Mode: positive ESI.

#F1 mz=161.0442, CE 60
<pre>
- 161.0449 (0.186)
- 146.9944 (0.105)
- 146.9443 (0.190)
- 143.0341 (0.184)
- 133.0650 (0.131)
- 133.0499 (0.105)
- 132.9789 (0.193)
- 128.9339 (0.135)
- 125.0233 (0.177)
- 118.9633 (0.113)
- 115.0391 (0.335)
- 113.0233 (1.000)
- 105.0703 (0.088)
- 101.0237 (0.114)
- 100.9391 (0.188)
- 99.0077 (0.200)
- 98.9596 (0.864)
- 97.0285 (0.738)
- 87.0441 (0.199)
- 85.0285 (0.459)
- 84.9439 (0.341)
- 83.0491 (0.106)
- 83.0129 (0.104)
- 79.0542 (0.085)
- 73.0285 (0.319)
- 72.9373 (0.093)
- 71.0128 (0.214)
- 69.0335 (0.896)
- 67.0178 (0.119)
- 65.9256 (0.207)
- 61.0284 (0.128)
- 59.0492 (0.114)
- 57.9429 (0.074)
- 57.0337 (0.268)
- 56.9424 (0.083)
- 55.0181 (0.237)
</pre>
Ion formula C6H9O5+; adduct and structure open. Estimated probability 1.00. RT 0.9 min.
Possible structures for C6H8O5 [M+H]+ (probability): 3-dehydrolevoglucosan, O=C1C(O)C2COC(O2)C1O 0.14; none of these 0.86
Annotated peaks: m/z 161.0449 precursor; m/z 143.0341 C6H7O4+ (loss of H2O); m/z 133.0499 C5H9O4+ (loss of CO); m/z 125.0233 C6H5O3+ (loss of 2 H2O); m/z 115.0391 C5H7O3+ (loss of CH2O2); m/z 113.0233 C5H5O3+ (loss of CH4O2); m/z 101.0237 C4H5O3+ (loss of C2H4O2); m/z 99.0077 C4H3O3+ (loss of C2H6O2); m/z 97.0285 C5H5O2+ (loss of CH2O2 + H2O); m/z 87.0441 C4H7O2+ (loss of C2H2O3); m/z 85.0285 C4H5O2+ (loss of C2H4O3); m/z 83.0491 C5H7O+ (loss of CH2O4); m/z 83.0129 C4H3O2+ (loss of C2H6O3); m/z 73.0285 C3H5O2+ (loss of C3H4O3); m/z 71.0128 C3H3O2+ (loss of C3H6O3); m/z 69.0335 C4H5O+ (loss of C2H4O4); m/z 67.0178 C4H3O+ (loss of C2H6O4); m/z 61.0284 C2H5O2+; m/z 59.0492 C3H7O+; m/z 57.0337 C3H5O+; m/z 55.0181 C3H3O+

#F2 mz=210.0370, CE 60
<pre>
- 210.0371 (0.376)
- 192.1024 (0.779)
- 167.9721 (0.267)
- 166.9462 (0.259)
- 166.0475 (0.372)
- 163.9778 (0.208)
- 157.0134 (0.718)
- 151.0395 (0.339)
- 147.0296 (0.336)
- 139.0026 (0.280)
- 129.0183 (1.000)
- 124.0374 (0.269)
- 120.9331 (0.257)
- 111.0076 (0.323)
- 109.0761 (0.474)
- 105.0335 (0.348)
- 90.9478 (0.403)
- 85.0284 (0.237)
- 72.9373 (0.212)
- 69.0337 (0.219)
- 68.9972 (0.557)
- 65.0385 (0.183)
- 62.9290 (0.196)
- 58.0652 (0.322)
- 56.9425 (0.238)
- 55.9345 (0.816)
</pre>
Ion formula C7H9NNaO5+; adduct and structure open. Likely class: Carboxylic acids and derivatives. This ion alone may not settle the call. Estimated probability 0.98. RT 0.9 min.
Annotated peaks: m/z 210.0371 precursor; m/z 166.0475 C6H9NNaO3+ (loss of CO2); m/z 157.0134 C6H5O5+ (loss of CH4NNa); m/z 147.0296 C5H7O5+ (loss of C2H2NNa); m/z 129.0183 C5H5O4+ (loss of C2H4NNaO); m/z 124.0374 C4H7NNaO2+ (loss of C3H2O3); m/z 111.0076 C5H3O3+ (loss of C2H6NNaO2); m/z 105.0335 C7H5O+; m/z 85.0284 C4H5O2+; m/z 69.0337 C4H5O+; m/z 68.9972 C3HO2+; m/z 65.0385 C5H5+; m/z 58.0652 C3H8N+

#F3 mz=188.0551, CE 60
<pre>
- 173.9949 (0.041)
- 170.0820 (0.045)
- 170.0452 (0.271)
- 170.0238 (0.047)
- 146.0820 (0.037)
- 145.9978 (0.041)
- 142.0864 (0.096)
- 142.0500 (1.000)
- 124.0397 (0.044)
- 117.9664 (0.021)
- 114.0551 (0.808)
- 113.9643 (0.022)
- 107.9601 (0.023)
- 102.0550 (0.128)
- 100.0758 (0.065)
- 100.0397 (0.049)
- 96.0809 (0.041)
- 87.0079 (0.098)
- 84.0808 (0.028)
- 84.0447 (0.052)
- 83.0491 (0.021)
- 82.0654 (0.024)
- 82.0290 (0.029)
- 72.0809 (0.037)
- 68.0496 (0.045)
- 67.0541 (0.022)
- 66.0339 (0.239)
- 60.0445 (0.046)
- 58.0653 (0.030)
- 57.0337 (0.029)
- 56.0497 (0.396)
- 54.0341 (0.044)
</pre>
Ion formula C7H10NO5+; adduct and structure open. Likely class: Carboxylic acids and derivatives. Estimated probability 1.00. RT 0.9 min.
Annotated peaks: m/z 170.0452 C7H8NO4+ (loss of H2O); m/z 142.0500 C6H8NO3+ (loss of CH2O2); m/z 124.0397 C6H6NO2+ (loss of CH2O2 + H2O); m/z 114.0551 C5H8NO2+ (loss of C2H2O3); m/z 102.0550 C4H8NO2+ (loss of C3H2O3); m/z 100.0758 C5H10NO+ (loss of C2O4); m/z 100.0397 C4H6NO2+ (loss of C3H4O3); m/z 87.0079 C3H3O3+; m/z 84.0447 C4H6NO+; m/z 68.0496 C4H6N+; m/z 66.0339 C4H4N+; m/z 60.0445 C2H6NO+; m/z 56.0497 C3H6N+; m/z 54.0341 C3H4N+

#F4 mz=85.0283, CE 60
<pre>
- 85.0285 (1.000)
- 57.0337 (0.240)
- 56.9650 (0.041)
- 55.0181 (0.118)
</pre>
Ion formula C4H5O2+; adduct and structure open. May be an in-source fragment. Estimated probability 0.99. RT 0.9 min.
Annotated peaks: m/z 85.0285 precursor; m/z 57.0337 C3H5O+ (loss of CO); m/z 55.0181 C3H3O+ (loss of CH2O)

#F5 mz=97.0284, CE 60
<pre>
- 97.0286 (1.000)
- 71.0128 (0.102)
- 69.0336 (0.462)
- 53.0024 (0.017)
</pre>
Ion formula C5H5O2+; adduct and structure open. Estimated probability 1.00. RT 0.9 min.
Annotated peaks: m/z 97.0286 precursor; m/z 71.0128 C3H3O2+ (loss of C2H2); m/z 69.0336 C4H5O+ (loss of CO)

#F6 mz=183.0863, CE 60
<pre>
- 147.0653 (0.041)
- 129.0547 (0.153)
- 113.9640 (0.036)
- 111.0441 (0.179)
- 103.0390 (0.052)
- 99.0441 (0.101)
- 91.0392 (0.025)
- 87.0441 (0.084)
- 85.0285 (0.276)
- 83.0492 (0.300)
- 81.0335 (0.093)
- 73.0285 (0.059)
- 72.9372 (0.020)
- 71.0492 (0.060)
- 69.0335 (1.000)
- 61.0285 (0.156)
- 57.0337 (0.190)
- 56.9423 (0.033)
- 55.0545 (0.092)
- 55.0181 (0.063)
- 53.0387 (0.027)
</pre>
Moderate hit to Mannitol, OCC(O)C(O)C(O)C(O)CO; C6H14O6 as [M+H]+. The formula is firmer than the structure. Belongs to Organic oxygen compounds > Organooxygen compounds. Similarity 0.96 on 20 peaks. RT 0.9 min.
Annotated peaks: m/z 147.0653 C6H11O4+ (loss of 2 H2O); m/z 129.0547 C6H9O3+ (loss of 3 H2O); m/z 111.0441 C6H7O2+ (loss of H8O4); m/z 103.0390 C4H7O3+ (loss of C2H8O3); m/z 99.0441 C5H7O2+ (loss of CH8O4); m/z 91.0392 C3H7O3+ (loss of C3H8O3); m/z 87.0441 C4H7O2+ (loss of C2H8O4); m/z 85.0285 C4H5O2+ (loss of C2H10O4); m/z 83.0492 C5H7O+; m/z 81.0335 C5H5O+; m/z 73.0285 C3H5O2+; m/z 71.0492 C4H7O+; m/z 69.0335 C4H5O+; m/z 61.0285 C2H5O2+; m/z 57.0337 C3H5O+; m/z 55.0545 C4H7+; m/z 55.0181 C3H3O+; m/z 53.0387 C4H5+

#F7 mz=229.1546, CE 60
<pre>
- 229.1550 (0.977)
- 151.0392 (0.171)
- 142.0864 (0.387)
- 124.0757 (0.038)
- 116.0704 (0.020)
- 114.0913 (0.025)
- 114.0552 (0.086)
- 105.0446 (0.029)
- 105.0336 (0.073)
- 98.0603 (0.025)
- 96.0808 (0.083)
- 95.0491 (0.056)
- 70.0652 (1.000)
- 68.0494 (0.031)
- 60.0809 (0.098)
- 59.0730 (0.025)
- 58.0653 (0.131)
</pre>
Ion formula C11H21N2O3+; adduct and structure open. Likely class: Carboxylic acids and derivatives. Estimated probability 0.99. RT 1.0 min.
Possible structures for C11H20N2O3 [M]+ (probability): Tmap, CC(C(=O)N1CCCC1C(=O)[O-])[N+](C)(C)C 0.30; none of these 0.70
Annotated peaks: m/z 229.1550 precursor; m/z 142.0864 C7H12NO2+ (loss of C4H9NO); m/z 114.0552 C5H8NO2+; m/z 105.0336 C7H5O+; m/z 96.0808 C6H10N+; m/z 95.0491 C6H7O+; m/z 70.0652 C4H8N+; m/z 60.0809 C3H10N+; m/z 58.0653 C3H8N+

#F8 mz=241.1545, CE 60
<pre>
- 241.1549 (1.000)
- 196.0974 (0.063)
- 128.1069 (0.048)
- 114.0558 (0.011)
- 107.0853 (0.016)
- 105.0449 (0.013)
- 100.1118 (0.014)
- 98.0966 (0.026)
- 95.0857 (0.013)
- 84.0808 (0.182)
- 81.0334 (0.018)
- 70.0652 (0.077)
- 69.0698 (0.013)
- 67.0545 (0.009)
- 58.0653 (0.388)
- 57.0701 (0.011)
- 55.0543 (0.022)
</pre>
Ion formula C12H21N2O3+; adduct and structure open. Likely class: Carboxylic acids and derivatives. Estimated probability 1.00. RT 1.0 min.
Possible structures (probability): N,N-dimethyl-prolyl-proline, C[N+]1(C)CCCC1C(=O)N1CCCC1C(=O)O as [M]+ 0.30; CN(C)CCC=CC(=O)N1CCCC1C(=O)O as [M+H]+ (in silico) 0.03; none of these 0.67
Annotated peaks: m/z 241.1549 precursor; m/z 196.0974 C10H14NO3+ (loss of C2H7N); m/z 128.1069 C7H14NO+; m/z 107.0853 C8H11+; m/z 98.0966 C6H12N+; m/z 84.0808 C5H10N+; m/z 81.0334 C5H5O+; m/z 70.0652 C4H8N+; m/z 58.0653 C3H8N+; m/z 55.0543 C4H7+

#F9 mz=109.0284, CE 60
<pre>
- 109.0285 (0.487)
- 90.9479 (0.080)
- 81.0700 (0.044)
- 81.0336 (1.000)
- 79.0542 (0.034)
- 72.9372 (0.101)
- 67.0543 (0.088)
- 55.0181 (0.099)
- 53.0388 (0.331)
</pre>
Ion formula C6H5O2+; adduct and structure open. Estimated probability 1.00. RT 1.0 min.
Possible structures (probability): 1,4-benzoquinone, O=C1C=CC(=O)C=C1 as [M+H]+ 0.27; 5-Hydroxymethyl-2-furancarboxaldehyde, O=Cc1ccc(CO)o1 as [M+H-H2O]+ 0.10; 1,2-Benzoquinone, O=C1C=CC=CC1=O as [M+H]+ 0.06; none of these 0.57
Annotated peaks: m/z 109.0285 precursor; m/z 81.0336 C5H5O+ (loss of CO); m/z 55.0181 C3H3O+ (loss of C3H2O); m/z 53.0388 C4H5+ (loss of C2O2)

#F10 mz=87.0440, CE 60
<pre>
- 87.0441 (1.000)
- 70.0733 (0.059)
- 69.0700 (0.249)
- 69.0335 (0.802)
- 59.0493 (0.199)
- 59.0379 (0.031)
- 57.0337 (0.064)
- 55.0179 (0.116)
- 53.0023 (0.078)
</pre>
Ion C4H7O2+, likely [M+H]+ of C4H6O2; structure open. Estimated probability 0.96. RT 1.0 min.
Possible structures for C4H6O2 [M+H]+ (probability): gamma-Butyrolactone, O=C1CCCO1 0.06; Cyclopropane carboxylic acid, O=C(O)C1CC1 0.03; CC(=O)C(C)=O 0.03; none of these 0.88
Annotated peaks: m/z 87.0441 precursor; m/z 69.0335 C4H5O+ (loss of H2O); m/z 59.0493 C3H7O+ (loss of CO); m/z 57.0337 C3H5O+ (loss of CH2O); m/z 55.0179 C3H3O+ (loss of CH4O); m/z 53.0023 C3HO+ (loss of CH6O)

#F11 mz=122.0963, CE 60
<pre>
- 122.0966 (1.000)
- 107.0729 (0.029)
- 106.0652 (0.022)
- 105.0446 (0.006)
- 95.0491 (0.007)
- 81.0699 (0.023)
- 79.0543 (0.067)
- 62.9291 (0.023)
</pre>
Ion formula C8H12N+; adduct and structure open. Likely class: Pyridines and derivatives. Estimated probability 1.00. RT 1.0 min.
Annotated peaks: m/z 122.0966 precursor; m/z 107.0729 C7H9N+•; m/z 106.0652 C7H8N+ (loss of CH4); m/z 81.0699 C6H9+ (loss of C2H3N); m/z 79.0543 C6H7+ (loss of C2H5N)

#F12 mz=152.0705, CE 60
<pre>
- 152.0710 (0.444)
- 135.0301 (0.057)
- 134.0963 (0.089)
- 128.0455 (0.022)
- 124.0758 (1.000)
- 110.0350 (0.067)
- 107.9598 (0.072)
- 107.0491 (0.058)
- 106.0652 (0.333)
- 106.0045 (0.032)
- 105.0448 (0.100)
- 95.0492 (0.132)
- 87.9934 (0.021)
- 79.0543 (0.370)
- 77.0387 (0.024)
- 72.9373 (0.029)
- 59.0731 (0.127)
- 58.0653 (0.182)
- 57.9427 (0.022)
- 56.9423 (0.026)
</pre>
Ion formula C8H10NO2+; adduct and structure open. Estimated probability 1.00. RT 1.1 min.
Annotated peaks: m/z 152.0710 precursor; m/z 124.0758 C7H10NO+ (loss of CO); m/z 107.0491 C7H7O+ (loss of CH3NO); m/z 106.0652 C7H8N+ (loss of CH2O2); m/z 95.0492 C6H7O+ (loss of C2H3NO); m/z 79.0543 C6H7+ (loss of C2H3NO2)

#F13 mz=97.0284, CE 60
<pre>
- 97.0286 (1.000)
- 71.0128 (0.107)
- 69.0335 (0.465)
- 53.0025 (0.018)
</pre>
Ion formula C5H5O2+; adduct and structure open. Estimated probability 1.00. RT 1.1 min.
Annotated peaks: m/z 97.0286 precursor; m/z 71.0128 C3H3O2+ (loss of C2H2); m/z 69.0335 C4H5O+ (loss of CO)

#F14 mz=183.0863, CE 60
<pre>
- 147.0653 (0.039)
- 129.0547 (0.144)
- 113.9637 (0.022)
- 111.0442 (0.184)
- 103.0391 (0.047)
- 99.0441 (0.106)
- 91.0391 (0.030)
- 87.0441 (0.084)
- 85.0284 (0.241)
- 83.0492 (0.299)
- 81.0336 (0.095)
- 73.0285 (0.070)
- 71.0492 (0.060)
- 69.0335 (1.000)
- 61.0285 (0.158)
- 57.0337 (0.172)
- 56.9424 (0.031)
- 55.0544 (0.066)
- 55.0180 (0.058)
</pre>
C6H14O6, [M+H]+: Mannitol or an isomer (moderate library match). OCC(O)C(O)C(O)C(O)CO Regioisomers cannot be ruled out by MS2. (Organic oxygen compounds > Organooxygen compounds). RT 1.1 min.
Annotated peaks: m/z 147.0653 C6H11O4+ (loss of 2 H2O); m/z 129.0547 C6H9O3+ (loss of 3 H2O); m/z 111.0442 C6H7O2+ (loss of H8O4); m/z 103.0391 C4H7O3+ (loss of C2H8O3); m/z 99.0441 C5H7O2+ (loss of CH8O4); m/z 91.0391 C3H7O3+ (loss of C3H8O3); m/z 87.0441 C4H7O2+ (loss of C2H8O4); m/z 85.0284 C4H5O2+ (loss of C2H10O4); m/z 83.0492 C5H7O+; m/z 81.0336 C5H5O+; m/z 73.0285 C3H5O2+; m/z 71.0492 C4H7O+; m/z 69.0335 C4H5O+; m/z 61.0285 C2H5O2+; m/z 57.0337 C3H5O+; m/z 55.0544 C4H7+; m/z 55.0180 C3H3O+

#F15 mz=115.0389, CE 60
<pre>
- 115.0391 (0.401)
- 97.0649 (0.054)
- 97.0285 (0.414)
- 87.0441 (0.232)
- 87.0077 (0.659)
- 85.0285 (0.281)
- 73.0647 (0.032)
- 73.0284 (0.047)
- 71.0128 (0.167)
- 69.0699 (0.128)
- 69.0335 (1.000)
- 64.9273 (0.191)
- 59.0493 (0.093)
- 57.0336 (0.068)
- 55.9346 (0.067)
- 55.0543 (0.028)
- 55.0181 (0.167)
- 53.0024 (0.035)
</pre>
Ion formula C5H7O3+; adduct and structure open. Estimated probability 1.00. RT 1.1 min.
Annotated peaks: m/z 115.0391 precursor; m/z 97.0285 C5H5O2+ (loss of H2O); m/z 87.0441 C4H7O2+ (loss of CO); m/z 87.0077 C3H3O3+ (loss of C2H4); m/z 85.0285 C4H5O2+ (loss of CH2O); m/z 73.0284 C3H5O2+ (loss of C2H2O); m/z 71.0128 C3H3O2+ (loss of C2H4O); m/z 69.0335 C4H5O+ (loss of CH2O2); m/z 59.0493 C3H7O+ (loss of C2O2); m/z 57.0336 C3H5O+ (loss of C2H2O2); m/z 55.0181 C3H3O+ (loss of C2H4O2)

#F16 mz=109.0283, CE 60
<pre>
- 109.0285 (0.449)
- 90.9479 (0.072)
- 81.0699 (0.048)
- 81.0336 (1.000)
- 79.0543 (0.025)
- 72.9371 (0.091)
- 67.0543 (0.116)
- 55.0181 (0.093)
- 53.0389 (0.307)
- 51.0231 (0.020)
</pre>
Ion formula C6H5O2+; adduct and structure open. Estimated probability 1.00. RT 1.1 min.
Possible structures (probability): 1,4-benzoquinone, O=C1C=CC(=O)C=C1 as [M+H]+ 0.27; 5-Hydroxymethyl-2-furancarboxaldehyde, O=Cc1ccc(CO)o1 as [M+H-H2O]+ 0.10; 1,2-Benzoquinone, O=C1C=CC=CC1=O as [M+H]+ 0.06; none of these 0.57
Annotated peaks: m/z 109.0285 precursor; m/z 81.0336 C5H5O+ (loss of CO); m/z 55.0181 C3H3O+ (loss of C3H2O); m/z 53.0389 C4H5+ (loss of C2O2)

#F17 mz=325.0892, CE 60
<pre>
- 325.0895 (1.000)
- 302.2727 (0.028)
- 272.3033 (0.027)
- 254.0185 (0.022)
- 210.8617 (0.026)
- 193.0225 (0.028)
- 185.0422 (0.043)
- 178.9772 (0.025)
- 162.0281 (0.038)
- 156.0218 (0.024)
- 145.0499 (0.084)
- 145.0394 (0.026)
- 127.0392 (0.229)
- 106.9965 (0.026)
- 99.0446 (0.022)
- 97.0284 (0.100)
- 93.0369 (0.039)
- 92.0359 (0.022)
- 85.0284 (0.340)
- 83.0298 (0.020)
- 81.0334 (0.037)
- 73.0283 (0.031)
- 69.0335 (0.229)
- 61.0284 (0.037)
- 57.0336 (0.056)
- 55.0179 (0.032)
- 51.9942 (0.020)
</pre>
Ion C13H18NaO8+, likely [M+Na]+ of C13H18O8; structure open. Likely class: Organooxygen compounds. Estimated probability 0.94. RT 1.1 min.
Annotated peaks: m/z 325.0895 precursor; m/z 185.0422 C6H10NaO5+; m/z 162.0281 C7H7NaO3+•; m/z 145.0499 C6H9O4+; m/z 127.0392 C6H7O3+; m/z 99.0446 C5H7O2+; m/z 97.0284 C5H5O2+; m/z 85.0284 C4H5O2+; m/z 81.0334 C5H5O+; m/z 73.0283 C3H5O2+; m/z 69.0335 C4H5O+; m/z 61.0284 C2H5O2+; m/z 57.0336 C3H5O+; m/z 55.0179 C3H3O+

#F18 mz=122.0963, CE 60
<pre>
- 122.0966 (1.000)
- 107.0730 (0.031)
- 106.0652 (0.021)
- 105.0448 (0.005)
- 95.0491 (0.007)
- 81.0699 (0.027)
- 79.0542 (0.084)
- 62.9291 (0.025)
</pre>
Ion formula C8H12N+; adduct and structure open. Likely class: Pyridines and derivatives. Estimated probability 1.00. RT 1.2 min.
Annotated peaks: m/z 122.0966 precursor; m/z 107.0730 C7H9N+•; m/z 106.0652 C7H8N+ (loss of CH4); m/z 81.0699 C6H9+ (loss of C2H3N); m/z 79.0542 C6H7+ (loss of C2H5N)

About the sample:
Sample origin: Cormus domestica
MS platform: Thermo Q Exactive Orbitrap
This injection: extract: ethanol:water 4:1; method: positive mode, data-dependent top5 MS2; time: T1 (harvest ripening stage 1); material: fruit; chromatography: Reversed phase; ACQUITY UPLC BEH C18 (100 x 2.1mm,1.7um)
Project: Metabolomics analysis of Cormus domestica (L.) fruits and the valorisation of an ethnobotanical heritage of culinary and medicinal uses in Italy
